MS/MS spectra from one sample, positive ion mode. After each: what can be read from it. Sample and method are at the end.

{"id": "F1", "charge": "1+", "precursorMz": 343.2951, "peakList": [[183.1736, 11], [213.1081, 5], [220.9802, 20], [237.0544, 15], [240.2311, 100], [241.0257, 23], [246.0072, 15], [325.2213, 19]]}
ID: Composition C19H39N2O3+; not identified further. Class: Carboxylic acids and derivatives. Estimated probability 0.99. RT 5.2 min.
Annotated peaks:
- m/z 240.2311 C15H30NO+ (loss of C4H9NO2)
- m/z 183.1736 C12H23O+ (loss of C7H16N2O2)

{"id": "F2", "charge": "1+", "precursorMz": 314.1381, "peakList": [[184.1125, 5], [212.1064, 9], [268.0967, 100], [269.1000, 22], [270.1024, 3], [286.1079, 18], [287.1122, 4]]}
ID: Composition C18H20NO4+; not identified further. Class: Coumarins and derivatives. Estimated probability 1.00. RT 5.6 min.
Annotated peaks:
- m/z 286.1079 C16H16NO4+ (loss of C2H4)
- m/z 268.0967 C16H14NO3+ (loss of C2H6O)
- m/z 212.1064 C14H14NO+ (loss of C4H6O3)
- m/z 184.1125 C13H14N+ (loss of C5H6O4)

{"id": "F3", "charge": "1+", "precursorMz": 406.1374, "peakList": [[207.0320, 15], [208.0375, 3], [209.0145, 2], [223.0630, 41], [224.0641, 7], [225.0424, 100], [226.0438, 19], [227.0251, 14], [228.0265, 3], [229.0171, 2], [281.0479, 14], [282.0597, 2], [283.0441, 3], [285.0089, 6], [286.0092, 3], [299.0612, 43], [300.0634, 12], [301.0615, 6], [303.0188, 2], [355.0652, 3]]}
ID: The ion is best explained as C20H19F3N3O3+. RT 7.1 min.
Annotated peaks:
- m/z 299.0612 C16H9F2N2O2+ (loss of C4H10FNO)
- m/z 281.0479 C16H8FNO3+•
- m/z 225.0424 C13H7NO3+•

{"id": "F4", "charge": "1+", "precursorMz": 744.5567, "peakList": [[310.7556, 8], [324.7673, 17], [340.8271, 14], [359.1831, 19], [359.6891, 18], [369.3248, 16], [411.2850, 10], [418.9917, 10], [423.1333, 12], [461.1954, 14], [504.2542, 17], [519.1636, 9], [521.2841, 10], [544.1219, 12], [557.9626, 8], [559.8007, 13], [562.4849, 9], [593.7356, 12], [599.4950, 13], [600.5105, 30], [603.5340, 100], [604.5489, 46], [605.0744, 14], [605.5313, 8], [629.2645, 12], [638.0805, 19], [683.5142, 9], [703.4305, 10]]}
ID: PE 36:2, C41H78NO8P, [M+H]+; phosphatidylethanolamine by its class-specific fragments. Only the total of carbons and double bonds is known. RT 7.6 min.
Annotated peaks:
- m/z 603.5340 C39H71O4+ (loss of C2H8NO4P)
- m/z 600.5105 C35H71NO4P+ (loss of C6H8O4)
- m/z 562.4849 C35H64NO4+ (loss of C6H15O4P)
- m/z 411.2850 C20H44O6P+
- m/z 359.1831 C14H32O8P+

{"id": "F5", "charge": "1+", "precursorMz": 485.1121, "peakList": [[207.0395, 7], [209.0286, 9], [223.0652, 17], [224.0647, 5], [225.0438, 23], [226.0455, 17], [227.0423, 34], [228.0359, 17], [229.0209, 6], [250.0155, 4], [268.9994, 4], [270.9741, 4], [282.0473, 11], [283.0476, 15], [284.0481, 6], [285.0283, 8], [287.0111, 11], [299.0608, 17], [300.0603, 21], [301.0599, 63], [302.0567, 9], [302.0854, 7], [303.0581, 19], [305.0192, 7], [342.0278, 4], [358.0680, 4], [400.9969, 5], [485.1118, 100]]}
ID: Composition C23H21F3N2NaO3S+; not identified further. This ion alone may not settle the call. Estimated probability 0.90. RT 7.8 min.
Annotated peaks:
- m/z 485.1118 precursor
- m/z 224.0647 C10H10F3NNa+
- m/z 223.0652 C9H10F2N2NaO+
- m/z 209.0286 C8H5F3N2Na+

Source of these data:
MS platform: maXis
Study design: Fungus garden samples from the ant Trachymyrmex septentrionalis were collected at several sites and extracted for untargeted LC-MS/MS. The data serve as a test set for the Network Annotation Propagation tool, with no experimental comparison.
Run details: run type: blank; method: C18 reversed phase, ESI, maXis Q-TOF
Title: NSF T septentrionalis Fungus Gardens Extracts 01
